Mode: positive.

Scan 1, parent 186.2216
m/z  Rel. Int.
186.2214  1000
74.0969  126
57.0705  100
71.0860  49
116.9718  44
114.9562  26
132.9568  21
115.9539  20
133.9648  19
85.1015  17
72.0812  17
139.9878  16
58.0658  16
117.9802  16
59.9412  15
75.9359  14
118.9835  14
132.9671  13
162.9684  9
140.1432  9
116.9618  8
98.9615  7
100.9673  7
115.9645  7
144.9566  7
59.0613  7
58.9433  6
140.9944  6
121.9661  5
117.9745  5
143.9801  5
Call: The ion is C12H28N+. Estimated probability 1.00. RT = 726 s.
Annotated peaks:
  186.2214: precursor
  85.1015: C6H13+
  74.0969: C4H12N+
  72.0812: C4H10N+
  71.0860: C5H11+
  58.0658: C3H8N+
  57.0705: C4H9+

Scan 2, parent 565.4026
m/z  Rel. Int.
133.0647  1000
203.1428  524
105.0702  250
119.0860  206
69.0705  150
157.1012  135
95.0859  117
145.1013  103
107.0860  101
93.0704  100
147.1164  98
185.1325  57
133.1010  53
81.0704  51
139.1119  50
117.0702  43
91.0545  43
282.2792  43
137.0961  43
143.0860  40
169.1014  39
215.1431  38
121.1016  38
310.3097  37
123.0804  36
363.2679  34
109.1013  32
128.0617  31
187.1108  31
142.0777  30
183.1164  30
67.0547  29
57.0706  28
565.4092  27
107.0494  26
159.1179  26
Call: [M+H]+ of C40H52O2. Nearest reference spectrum Canthaxanthin (Euglenanone), CC(C=CC=C(C)C=CC1=C(C)C(=O)CCC1(C)C)=CC=CC=C(C)C=CC=C(C)C=CC1=C(C)C(=O)CCC1(C)C; the fit is partial, so an isomer is as likely. RT = 579 s.
Annotated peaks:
  565.4092: precursor
  215.1431: C15H19O+
  203.1428: C14H19O+
  185.1325: C14H17+
  183.1164: C14H15+
  169.1014: C13H13+
  159.1179: C12H15+
  157.1012: C12H13+
  147.1164: C11H15+
  145.1013: C11H13+
  143.0860: C11H11+
  139.1119: C9H15O+
  137.0961: C9H13O+
  133.1010: C10H13+
  133.0647: C9H9O+
  123.0804: C8H11O+
  121.1016: C9H13+
  119.0860: C9H11+
  117.0702: C9H9+
  109.1013: C8H13+
  107.0860: C8H11+
  105.0702: C8H9+
  95.0859: C7H11+
  93.0704: C7H9+
  91.0545: C7H7+
  81.0704: C6H9+
  69.0705: C5H9+
  67.0547: C5H7+

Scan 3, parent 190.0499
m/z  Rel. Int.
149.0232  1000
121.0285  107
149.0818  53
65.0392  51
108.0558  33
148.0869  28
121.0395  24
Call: The ion is C10H8NO3+. Estimated probability 0.99. RT = 552 s.
Annotated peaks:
  149.0232: C8H5O3+ (loss of C2H3N)
  121.0285: C7H5O2+ (loss of C3H3NO)
  65.0392: C5H5+

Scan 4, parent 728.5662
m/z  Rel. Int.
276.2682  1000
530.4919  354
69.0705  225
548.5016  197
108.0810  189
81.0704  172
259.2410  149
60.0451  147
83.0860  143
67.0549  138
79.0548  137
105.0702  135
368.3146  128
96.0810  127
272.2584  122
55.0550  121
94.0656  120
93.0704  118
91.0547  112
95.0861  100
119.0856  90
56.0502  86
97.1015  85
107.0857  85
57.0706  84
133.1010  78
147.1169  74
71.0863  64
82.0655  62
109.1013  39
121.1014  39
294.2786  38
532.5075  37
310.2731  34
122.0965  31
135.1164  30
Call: C41H78NO9+; most likely C41H77NO9 as [M+H]+. No structure assigned. Estimated probability 0.97. RT = 576 s.
Annotated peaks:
  548.5016: C35H66NO3+
  530.4919: C35H64NO2+
  368.3146: C22H42NO3+
  276.2682: C19H34N+
  272.2584: C16H34NO2+
  259.2410: C19H31+
  147.1169: C11H15+
  133.1010: C10H13+
  119.0856: C9H11+
  108.0810: C7H10N+
  107.0857: C8H11+
  105.0702: C8H9+
  97.1015: C7H13+
  96.0810: C6H10N+
  95.0861: C7H11+
  94.0656: C6H8N+
  93.0704: C7H9+
  91.0547: C7H7+
  83.0860: C6H11+
  82.0655: C5H8N+
  81.0704: C6H9+
  79.0548: C6H7+
  71.0863: C5H11+
  69.0705: C5H9+
  67.0549: C5H7+
  60.0451: C2H6NO+
  57.0706: C4H9+
  56.0502: C3H6N+
  55.0550: C4H7+

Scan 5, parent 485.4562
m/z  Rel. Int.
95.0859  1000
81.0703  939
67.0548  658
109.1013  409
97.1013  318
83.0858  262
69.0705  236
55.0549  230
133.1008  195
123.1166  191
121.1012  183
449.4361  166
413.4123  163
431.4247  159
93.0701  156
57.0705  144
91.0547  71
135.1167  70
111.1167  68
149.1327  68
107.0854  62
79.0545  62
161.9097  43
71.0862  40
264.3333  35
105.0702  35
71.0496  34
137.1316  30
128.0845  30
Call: C30H61O4+; most likely C30H60O4 as [M+H]+. No structure assigned. Estimated probability 0.98. RT = 562 s.
Annotated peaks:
  449.4361: C30H57O2+ (loss of 2 H2O)
  431.4247: C30H55O+ (loss of 3 H2O)
  413.4123: C30H53+ (loss of H8O4)
  149.1327: C11H17+
  135.1167: C10H15+
  133.1008: C10H13+
  123.1166: C9H15+
  121.1012: C9H13+
  111.1167: C8H15+
  109.1013: C8H13+
  107.0854: C8H11+
  97.1013: C7H13+
  95.0859: C7H11+
  93.0701: C7H9+
  91.0547: C7H7+
  83.0858: C6H11+
  81.0703: C6H9+
  79.0545: C6H7+
  71.0862: C5H11+
  69.0705: C5H9+
  67.0548: C5H7+
  57.0705: C4H9+
  55.0549: C4H7+
Possible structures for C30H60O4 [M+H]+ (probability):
  2-[1,2,2-tris(2-hydroxyethyl)cyclodocosyl]ethanol, OCCC1(CCO)CCCCCCCCCCCCCCCCCCCCC1(CCO)CCO 26%
  [1,2,2-tris(hydroxymethyl)cyclohexacosyl]methanol, OCC1(CO)CCCCCCCCCCCCCCCCCCCCCCCCC1(CO)CO 5%
  cyclotriacontane-1,1,2,2-tetrol, OC1(O)CCCCCCCCCCCCCCCCCCCCCCCCCCCCC1(O)O 5%
  something else 64%

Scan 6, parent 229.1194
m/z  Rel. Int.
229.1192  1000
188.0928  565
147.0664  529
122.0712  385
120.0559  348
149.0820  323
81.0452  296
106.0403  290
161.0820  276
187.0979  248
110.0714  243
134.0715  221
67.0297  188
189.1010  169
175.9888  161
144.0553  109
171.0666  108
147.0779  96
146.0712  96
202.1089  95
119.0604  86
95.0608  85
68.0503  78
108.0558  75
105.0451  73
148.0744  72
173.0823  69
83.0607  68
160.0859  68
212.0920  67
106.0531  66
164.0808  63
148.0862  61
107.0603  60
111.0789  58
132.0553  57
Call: The ion is C11H13N6+. This ion alone may not settle the call. Estimated probability 0.95. RT = 629 s.
Annotated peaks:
  229.1192: precursor
  202.1089: C10H12N5+ (loss of HCN)
  189.1010: C9H11N5+•
  188.0928: C9H10N5+ (loss of C2H3N)
  187.0979: C10H11N4+ (loss of CH2N2)
  173.0823: C9H9N4+ (loss of C2H4N2)
  171.0666: C9H7N4+ (loss of C2H6N2)
  164.0808: C6H8N6+•
  161.0820: C8H9N4+ (loss of C3H4N2)
  149.0820: C7H9N4+ (loss of C4H4N2)
  148.0862: C8H10N3+ (loss of C3H3N3)
  148.0744: C7H8N4+•
  147.0664: C7H7N4+ (loss of C4H6N2)
  146.0712: C8H8N3+ (loss of C3H5N3)
  144.0553: C8H6N3+ (loss of C3H7N3)
  134.0715: C7H8N3+ (loss of C4H5N3)
  132.0553: C7H6N3+ (loss of C4H7N3)
  122.0712: C6H8N3+
  120.0559: C6H6N3+
  119.0604: C7H7N2+
  110.0714: C5H8N3+
  108.0558: C5H6N3+
  107.0603: C6H7N2+
  106.0531: C6H6N2+•
  106.0403: C5H4N3+
  105.0451: C6H5N2+
  95.0608: C5H7N2+
  83.0607: C4H7N2+
  81.0452: C4H5N2+
  68.0503: C4H6N+
  67.0297: C3H3N2+

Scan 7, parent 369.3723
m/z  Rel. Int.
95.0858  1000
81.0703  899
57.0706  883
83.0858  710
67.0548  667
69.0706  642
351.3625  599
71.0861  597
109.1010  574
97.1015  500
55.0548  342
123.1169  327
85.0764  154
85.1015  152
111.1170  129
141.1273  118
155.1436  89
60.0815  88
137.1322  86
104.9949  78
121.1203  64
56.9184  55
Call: C24H49O2+; most likely C24H48O2 as [M+H]+. No structure assigned. Likely class: Fatty Acyls. Estimated probability 0.86. RT = 560 s.
Annotated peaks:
  351.3625: C24H47O+ (loss of H2O)
  155.1436: C10H19O+
  141.1273: C9H17O+
  137.1322: C10H17+
  123.1169: C9H15+
  111.1170: C8H15+
  109.1010: C8H13+
  97.1015: C7H13+
  95.0858: C7H11+
  85.1015: C6H13+
  83.0858: C6H11+
  81.0703: C6H9+
  71.0861: C5H11+
  69.0706: C5H9+
  67.0548: C5H7+
  57.0706: C4H9+
  55.0548: C4H7+

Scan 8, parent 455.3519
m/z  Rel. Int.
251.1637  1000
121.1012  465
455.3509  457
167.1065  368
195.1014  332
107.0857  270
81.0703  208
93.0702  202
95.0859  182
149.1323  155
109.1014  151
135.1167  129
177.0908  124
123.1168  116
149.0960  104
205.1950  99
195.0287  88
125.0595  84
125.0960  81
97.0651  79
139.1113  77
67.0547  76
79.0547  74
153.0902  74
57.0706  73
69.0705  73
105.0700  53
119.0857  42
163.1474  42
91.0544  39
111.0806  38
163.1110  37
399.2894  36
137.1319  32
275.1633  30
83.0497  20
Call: The ion is C30H47O3+. Estimated probability 1.00. RT = 560 s.
Annotated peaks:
  455.3509: precursor
  251.1637: C15H23O3+
  205.1950: C15H25+
  195.1014: C11H15O3+
  177.0908: C11H13O2+
  167.1065: C10H15O2+
  163.1474: C12H19+
  149.1323: C11H17+
  149.0960: C10H13O+
  139.1113: C9H15O+
  135.1167: C10H15+
  125.0960: C8H13O+
  125.0595: C7H9O2+
  123.1168: C9H15+
  121.1012: C9H13+
  119.0857: C9H11+
  109.1014: C8H13+
  107.0857: C8H11+
  105.0700: C8H9+
  97.0651: C6H9O+
  95.0859: C7H11+
  93.0702: C7H9+
  81.0703: C6H9+
  79.0547: C6H7+
  69.0705: C5H9+
  67.0547: C5H7+
  57.0706: C4H9+
Possible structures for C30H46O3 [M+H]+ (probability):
  CC1=CCCC2(CC(CC(C)C)C3=C(O2)C(C)(C)C(=O)C(C)(C)C3=O)C2CC(C)(C)C2CC1 20%
  C=C1CCCC2(C)OC3=C(C(=O)C(C)(C)C(=O)C3(C)C)C(CC(C)C)C2CC2C1CC2(C)C 16%
  CC(C)CC1C2=C(OC3(C)C=C4C(C(C)C)CCC(C)C4CC13)C(C)(C)C(=O)C(C)(C)C2=O 12%
  C=C1CCC2C(CC(C)C)C3=C(OC2(C)CCC2C1CC2(C)C)C(C)(C)C(=O)C(C)(C)C3=O 7%
  something else 45%

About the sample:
Acquired on: Q Exactive Plus
Material: backyard soil
Method: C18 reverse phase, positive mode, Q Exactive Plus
State: CA
Setting: city: Ladera Ranch
Extract: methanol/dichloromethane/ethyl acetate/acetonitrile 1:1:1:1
Dataset: Universtiy of Oklahoma USA soils 2019
